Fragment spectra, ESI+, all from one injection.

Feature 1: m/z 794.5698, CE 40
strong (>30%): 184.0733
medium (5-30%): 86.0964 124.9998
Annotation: C45H81NO8P+; most likely C45H80NO8P as [M+H]+. No structure assigned. Class: Glycerophospholipids. (p = 0.98). Observed at 12.7 min.
Peaks:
- 86.0964 = C5H12N+

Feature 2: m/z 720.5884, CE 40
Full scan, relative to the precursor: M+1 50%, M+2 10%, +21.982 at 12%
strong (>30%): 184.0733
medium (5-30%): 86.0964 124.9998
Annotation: Level 3: PC O-32:0 | C40H82NO7P | [M+H]+. Observed at 12.7 min.
Peaks:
- 86.0964 = C5H12N+

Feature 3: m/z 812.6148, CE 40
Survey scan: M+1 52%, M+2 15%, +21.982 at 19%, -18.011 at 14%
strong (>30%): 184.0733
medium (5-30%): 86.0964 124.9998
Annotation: PC 38:3, C46H86NO8P, [M+H]+; phosphatidylcholine by its class-specific fragments. Observed at 12.7 min.
Peaks:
- 86.0964 = C5H12N+

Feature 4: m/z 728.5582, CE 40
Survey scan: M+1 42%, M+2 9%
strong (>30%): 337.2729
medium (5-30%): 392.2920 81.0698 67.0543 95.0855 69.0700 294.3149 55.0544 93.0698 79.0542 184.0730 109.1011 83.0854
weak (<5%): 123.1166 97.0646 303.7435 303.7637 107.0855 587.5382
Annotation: Composition C41H79NO7P+; not identified further. Class: Glycerophospholipids. (p = 1.00). Observed at 12.7 min.
Peaks:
- 55.0544 = C4H7+
- 67.0543 = C5H7+
- 69.0700 = C5H9+
- 79.0542 = C6H7+
- 81.0698 = C6H9+
- 83.0854 = C6H11+
- 93.0698 = C7H9+
- 95.0855 = C7H11+
- 97.0646 = C6H9O+
- 107.0855 = C8H11+
- 109.1011 = C8H13+
- 123.1166 = C9H15+
- 294.3149 = C20H40N+
- 337.2729 = C21H37O3+
- 392.2920 = C20H43NO4P+
- 587.5382 = C39H71O3+

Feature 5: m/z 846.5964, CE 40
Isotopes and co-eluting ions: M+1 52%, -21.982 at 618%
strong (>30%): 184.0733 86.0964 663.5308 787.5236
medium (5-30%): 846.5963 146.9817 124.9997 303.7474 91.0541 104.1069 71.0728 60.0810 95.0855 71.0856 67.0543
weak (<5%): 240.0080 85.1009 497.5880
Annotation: Composition C47H86NNaO8P+; not identified further. Class: Glycerophospholipids. (p = 0.92). Observed at 12.7 min.
Peaks:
- 60.0810 = C3H10N+
- 67.0543 = C5H7+
- 71.0856 = C5H11+
- 85.1009 = C6H13+
- 86.0964 = C5H12N+
- 91.0541 = C7H7+
- 95.0855 = C7H11+
- 104.1069 = C5H14NO+
- 146.9817 = C2H5NaO4P+
- 787.5236 = C44H77NaO8P+
- 846.5963 = C47H86NNaO8P+ (precursor)

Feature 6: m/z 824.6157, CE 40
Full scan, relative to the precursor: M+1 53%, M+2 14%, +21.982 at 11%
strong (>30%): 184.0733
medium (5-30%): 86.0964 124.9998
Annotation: Composition C47H87NO8P+; not identified further. Class: Glycerophospholipids. (p = 0.99). Observed at 12.7 min.
Peaks:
- 86.0964 = C5H12N+

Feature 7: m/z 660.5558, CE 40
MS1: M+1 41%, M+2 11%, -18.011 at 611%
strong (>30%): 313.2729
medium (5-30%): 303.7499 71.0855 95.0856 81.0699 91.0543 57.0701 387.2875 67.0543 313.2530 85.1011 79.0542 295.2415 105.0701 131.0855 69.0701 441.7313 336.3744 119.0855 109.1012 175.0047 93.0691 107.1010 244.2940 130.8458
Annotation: Ion formula probably C41H74NO5+. Observed at 12.8 min.
Peaks:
- 57.0701 = C4H9+
- 67.0543 = C5H7+
- 69.0701 = C5H9+
- 71.0855 = C5H11+
- 79.0542 = C6H7+
- 81.0699 = C6H9+
- 85.1011 = C6H13+
- 91.0543 = C7H7+
- 93.0691 = C7H9+
- 95.0856 = C7H11+
- 105.0701 = C8H9+
- 109.1012 = C8H13+
- 119.0855 = C9H11+
- 131.0855 = C10H11+
- 295.2415 = C22H31+
- 313.2530 = C22H33O+
- 313.2729 = C19H37O3+
- 387.2875 = C25H39O3+

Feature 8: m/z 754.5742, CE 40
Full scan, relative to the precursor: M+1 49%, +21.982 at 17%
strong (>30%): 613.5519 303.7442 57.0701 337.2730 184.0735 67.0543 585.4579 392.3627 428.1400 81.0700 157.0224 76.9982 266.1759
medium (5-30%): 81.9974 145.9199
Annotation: Level 4: C43H81NO7P+. Observed at 12.8 min.
Peaks:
- 57.0701 = C4H9+
- 67.0543 = C5H7+
- 81.0700 = C6H9+
- 266.1759 = C15H24NO3+
- 337.2730 = C21H37O3+

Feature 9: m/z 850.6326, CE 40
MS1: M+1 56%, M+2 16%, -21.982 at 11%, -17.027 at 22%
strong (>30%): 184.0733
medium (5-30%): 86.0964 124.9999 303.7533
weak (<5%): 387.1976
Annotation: Composition C49H89NO8P+; not identified further. Class: Glycerophospholipids. (p = 0.98). Observed at 12.8 min.
Peaks:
- 86.0964 = C5H12N+

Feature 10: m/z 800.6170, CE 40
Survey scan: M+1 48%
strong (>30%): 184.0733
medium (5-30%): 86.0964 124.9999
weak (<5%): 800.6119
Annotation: Composition C45H87NO8P+; not identified further. Class: Glycerophospholipids. (p = 1.00). Observed at 12.9 min.
Peaks:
- 86.0964 = C5H12N+
- 800.6119 = C45H87NO8P+ (precursor)

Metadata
Species: Homo sapiens
Acquired on: Thermo Q Exactive HF-X Orbitrap
Treatment: beta-glucan
Material: monocytes (cultured cells)
Method: reversed phase C18, positive mode
Sample: chromatography: Reversed phase; ACQUITY UPLC BEH C18 (100 x 2.1mm,1.7um); sample source: Cultured cells
Dataset: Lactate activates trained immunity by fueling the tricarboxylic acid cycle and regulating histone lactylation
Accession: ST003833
